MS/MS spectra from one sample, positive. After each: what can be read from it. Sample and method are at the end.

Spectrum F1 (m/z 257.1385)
133.101(1.000),179.107(0.997) C11H15O2+ (C2H6O3 lost),119.086(0.851) C9H11+,207.102(0.729) C12H15O3+ (CH6O2 lost),161.096(0.713) C11H13O+ (C2H8O4 lost),143.070(0.532) C7H11O3+,239.128(0.527) C13H19O4+ (H2O lost),189.091(0.439) C12H13O2+ (CH8O3 lost),
147.081(0.398) C10H11O+,105.070(0.358) C8H9+,91.054(0.322) C7H7+,193.123(0.271) C12H17O2+ (CH2O2 + H2O lost),225.112(0.234) C12H17O4+ (CH4O lost),99.044(0.227) C5H7O2+,165.091(0.218) C10H13O2+ (C3H8O3 lost),123.081(0.212),
93.070(0.184) C7H9+,107.086(0.157) C8H11+,221.118(0.156) C13H17O3+ (2 H2O lost),137.096(0.144) C9H13O+,135.081(0.133) C9H11O+,151.076(0.125) C9H11O2+
Interpretation: C13H21O5+; most likely C13H20O5 as [M+H]+. No structure assigned. It comes off at 5.9 min.

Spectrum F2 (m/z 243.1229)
137.060(1.000) C8H9O2+,211.097(0.334) C11H15O4+ (CH4O lost),169.086(0.253) C9H13O3+ (C3H6O2 lost),165.091(0.169) C10H13O2+ (C2H6O3 lost),133.101(0.169),151.112(0.163) C10H15O+ (C2H4O4 lost),109.065(0.154) C7H9O+,147.117(0.095) C11H15+ (CH4O5 lost),
105.070(0.094) C8H9+,151.075(0.094) C9H11O2+ (C3H8O3 lost),193.086(0.079) C11H13O3+ (CH6O2 lost),179.070(0.073) C10H11O3+ (C2H8O2 lost),99.044(0.066) C5H7O2+,193.123(0.063),123.081(0.059),95.049(0.057) C6H7O+,
133.065(0.055) C9H9O+,211.130(0.052),225.148(0.041),183.102(0.041) C10H15O3+ (C2H4O2 lost),91.054(0.039),155.070(0.039)
Interpretation: C12H19O5+; most likely C12H18O5 as [M+H]+. No structure assigned. It comes off at 5.9 min.

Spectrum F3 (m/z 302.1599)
193.086(1.000) C11H13O3+,175.076(0.522) C11H11O2+,203.070(0.325) C12H11O3+ (C2H13NO3 lost),133.065(0.231) C9H9O+,235.097(0.230) C13H15O4+ (CH9NO2 lost),143.049(0.194) C10H7O+,171.044(0.192) C11H7O2+,270.033(0.164),
105.070(0.162) C8H9+,115.054(0.144) C9H7+,161.060(0.127) C10H9O2+,253.107(0.104) C13H17O5+ (CH7NO lost),127.039(0.101) C6H7O3+,131.086(0.100) C10H11+,165.091(0.092) C10H13O2+,221.081(0.077) C12H13O4+ (C2H11NO2 lost),
239.092(0.070) C12H15O5+ (C2H9NO lost),91.054(0.065) C7H7+,207.102(0.061) C12H15O3+ (C2H9NO3 lost),123.081(0.049),225.113(0.048) C12H17O4+ (C2H7NO2 lost),181.086(0.043) C10H13O3+
Interpretation: C14H24NO6+; most likely C14H20O6 as [M+NH4]+. No structure assigned. It comes off at 6.0 min.

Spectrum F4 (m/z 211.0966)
137.060(1.000) C8H9O2+ (C3H6O2 lost),109.065(0.406) C7H9O+,151.076(0.367) C9H11O2+ (C2H4O2 lost),105.070(0.161) C8H9+,169.086(0.112) C9H13O3+ (C2H2O lost),133.065(0.097) C9H9O+ (C2H6O3 lost),179.070(0.093) C10H11O3+ (CH4O lost),91.054(0.078) C7H7+,
211.097(0.078) precursor,123.081(0.074),165.091(0.072) C10H13O2+ (CH2O2 lost),119.049(0.052) C8H7O+ (C3H8O3 lost),81.070(0.038),151.112(0.038),133.101(0.034),161.060(0.033)
Interpretation: The ion is C11H15O4+. It comes off at 6.0 min.

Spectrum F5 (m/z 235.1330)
207.138(1.000) C13H19O2+ (CO lost),235.133(0.279) precursor,121.101(0.248),149.096(0.244) C10H13O+ (C4H6O2 lost),175.076(0.212) C11H11O2+ (C3H8O lost),189.128(0.186) C13H17O+ (CH2O2 lost),147.081(0.184) C10H11O+ (C4H8O2 lost),203.070(0.143),
147.117(0.129) C11H15+ (C3H4O3 lost),165.128(0.112) C11H17O+ (C3H2O2 lost),119.086(0.101) C9H11+,171.044(0.098),131.086(0.096) C10H11+,177.091(0.087) C11H13O2+ (C3H6O lost),161.133(0.084) C12H17+ (C2H2O3 lost),143.049(0.083),
152.083(0.082),115.054(0.076) C9H7+,137.060(0.072) C8H9O2+ (C6H10O lost),175.112(0.065) C12H15O+ (C2H4O2 lost),93.070(0.062) C7H9+,137.133(0.059) C10H17+ (C4H2O3 lost)
Interpretation: The ion is C14H19O3+. It comes off at 6.0 min.

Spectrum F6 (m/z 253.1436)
207.138(1.000) C13H19O2+ (CH2O2 lost),235.133(0.783) C14H19O3+ (H2O lost),193.086(0.244) C11H13O3+ (C3H8O lost),175.076(0.208) C11H11O2+ (C3H10O2 lost),149.096(0.173) C10H13O+,133.065(0.169) C9H9O+,121.101(0.146),189.128(0.131) C13H17O+ (CH2O2 + H2O lost),
113.060(0.128) C6H9O2+,147.081(0.109) C10H11O+,105.070(0.105) C8H9+,161.060(0.097),253.142(0.093) precursor,143.049(0.089),131.086(0.086) C10H11+,147.117(0.083) C11H15+,
171.044(0.081),115.054(0.076) C9H7+,123.081(0.074),177.091(0.072) C11H13O2+ (C3H8O2 lost),203.070(0.071),165.128(0.070) C11H17O+ (C3H4O3 lost)
Interpretation: The ion is C14H21O4+. It comes off at 6.0 min.

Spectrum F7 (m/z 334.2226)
239.128(1.000) C13H19O4+ (C3H13NO2 lost),207.102(0.244),189.091(0.219),181.086(0.219) C10H13O3+,221.118(0.188) C13H17O3+,179.107(0.152) C11H15O2+,257.139(0.137) C13H21O5+ (C3H11NO lost),161.096(0.098) C11H13O+,
135.044(0.096) C8H7O2+,302.122(0.076),119.086(0.059) C9H11+,137.060(0.055) C8H9O2+,225.112(0.054),274.128(0.043),143.086(0.040),167.071(0.036),
149.060(0.036),169.086(0.035),147.081(0.034),235.097(0.032),165.055(0.032)
Interpretation: The ion is C16H32NO6+. Another ion of the same compound would help confirm this. It comes off at 6.0 min.

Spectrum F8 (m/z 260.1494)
137.060(1.000) C8H9O2+,211.097(0.943) C11H15O4+ (CH7NO lost),169.086(0.352) C9H13O3+ (C3H9NO2 lost),243.123(0.213) C12H19O5+ (NH3 lost),165.091(0.189) C10H13O2+ (C2H9NO3 lost),183.102(0.180) C10H15O3+ (C2H7NO2 lost),109.065(0.124) C7H9O+,197.118(0.088) C11H17O3+ (CH5NO2 lost),
179.144(0.084),179.071(0.076) C10H11O3+ (C2H11NO2 lost),121.101(0.076),225.113(0.070) C12H17O4+ (H2O + NH3 lost),193.087(0.066) C11H13O3+ (CH9NO2 lost),155.107(0.065) C9H15O2+,189.128(0.065),225.148(0.065),
151.076(0.064) C9H11O2+,119.086(0.062) C9H11+,105.070(0.059) C8H9+,197.154(0.056),161.133(0.053),97.065(0.050) C6H9O+
Interpretation: The ion is C12H22NO5+. It comes off at 6.0 min.

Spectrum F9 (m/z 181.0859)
107.049(1.000) C7H7O+ (C3H6O2 lost),123.081(0.409),121.065(0.364) C8H9O+ (C2H4O2 lost),181.086(0.353) precursor,93.070(0.343) C7H9+ (C3H4O3 lost),121.101(0.311),139.112(0.297),139.076(0.252) C8H11O2+ (C2H2O lost),
79.055(0.205) C6H7+,163.112(0.169),95.086(0.167) C7H11+ (C3H2O3 lost),149.060(0.158) C9H9O2+ (CH4O lost),107.086(0.122) C8H11+ (C2H2O3 lost),135.081(0.107) C9H11O+ (CH2O2 lost),81.034(0.107) C5H5O+,135.117(0.093),
95.049(0.092) C6H7O+ (C4H6O2 lost),103.054(0.085) C8H7+ (C2H6O3 lost),91.054(0.082) C7H7+ (C3H6O3 lost),153.091(0.075) C9H13O2+ (CO lost),163.075(0.070) C10H11O2+ (H2O lost),109.065(0.064) C7H9O+ (C3H4O2 lost)
Interpretation: The ion is C10H13O3+. Co-elutes with F7, which gives this ion as a fragment: possibly formed in the source. It comes off at 6.0 min.

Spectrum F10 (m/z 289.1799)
153.091(1.000) C9H13O2+,149.060(0.831) C9H9O2+,193.123(0.715) C12H17O2+ (C6H8O lost),93.070(0.667) C7H9+,289.180(0.638) precursor,167.107(0.606) C10H15O2+,139.076(0.463) C8H11O2+,119.086(0.417) C9H11+,
247.170(0.415) C16H23O2+ (C2H2O lost),133.101(0.366),107.049(0.365) C7H7O+,165.091(0.347) C10H13O2+,239.128(0.334),121.101(0.322),233.118(0.295) C14H17O3+ (C4H8 lost),107.086(0.290) C8H11+,
109.065(0.290) C7H9O+,161.096(0.279) C11H13O+,207.102(0.278) C12H15O3+ (C6H10 lost),123.081(0.262),125.096(0.245) C8H13O+,166.095(0.245)
Interpretation: The ion is C18H25O3+. It comes off at 6.0 min.

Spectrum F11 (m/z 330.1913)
169.086(1.000) C9H13O3+,193.086(0.304),97.065(0.222) C6H9O+,313.165(0.182) C16H25O6+ (NH3 lost),123.081(0.181),109.065(0.167) C7H9O+,295.154(0.164) C16H23O5+ (H2O + NH3 lost),235.097(0.160) C13H15O4+ (C3H13NO2 lost),
203.070(0.139),175.076(0.139) C11H11O2+,267.160(0.135) C15H23O4+ (CH5NO2 lost),115.076(0.115) C6H11O2+,155.107(0.098) C9H15O2+,105.070(0.092) C8H9+,127.039(0.091) C6H7O3+,263.129(0.087) C15H19O4+ (CH9NO2 lost),
249.072(0.086),195.102(0.082) C11H15O3+,281.103(0.075),277.144(0.074) C16H21O4+ (2 H2O + NH3 lost),217.123(0.072) C14H17O2+,253.106(0.071) C13H17O5+ (C3H11NO lost)
Interpretation: C16H28NO6+; most likely C16H24O6 as [M+NH4]+. No structure assigned. It comes off at 6.1 min.

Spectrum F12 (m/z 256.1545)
239.128(1.000) C13H19O4+ (NH3 lost),221.118(0.503) C13H17O3+ (H2O + NH3 lost),125.096(0.441) C8H13O+,137.096(0.424) C9H13O+,179.107(0.293) C11H15O2+ (C2H7NO2 lost),85.029(0.276) C4H5O2+,197.117(0.191) C11H17O3+ (C2H5NO lost),95.086(0.184) C7H11+,
161.096(0.171) C11H13O+ (C2H9NO3 lost),163.076(0.164) C10H11O2+ (C3H11NO2 lost),107.086(0.155) C8H11+,97.065(0.148) C6H9O+,139.075(0.147) C8H11O2+,155.107(0.120) C9H15O2+,153.091(0.117) C9H13O2+,203.107(0.116) C13H15O2+ (2 H2O + NH3 lost),
121.065(0.085) C8H9O+,181.086(0.084) C10H13O3+ (C3H9NO lost),193.123(0.062) C12H17O2+ (CH5NO2 lost),113.096(0.058) C7H13O+,109.065(0.053) C7H9O+,111.044(0.051) C6H7O2+
Interpretation: The ion is C13H22NO4+. It comes off at 6.1 min.

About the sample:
Source: Pseudo-nitzschia cuspidata
Mass spectrometer: Q Exactive
Treatment: jasmonic acid
Method: Q Exactive
Data set: 220420 PcuspJA EnvMetabOrbi
MassIVE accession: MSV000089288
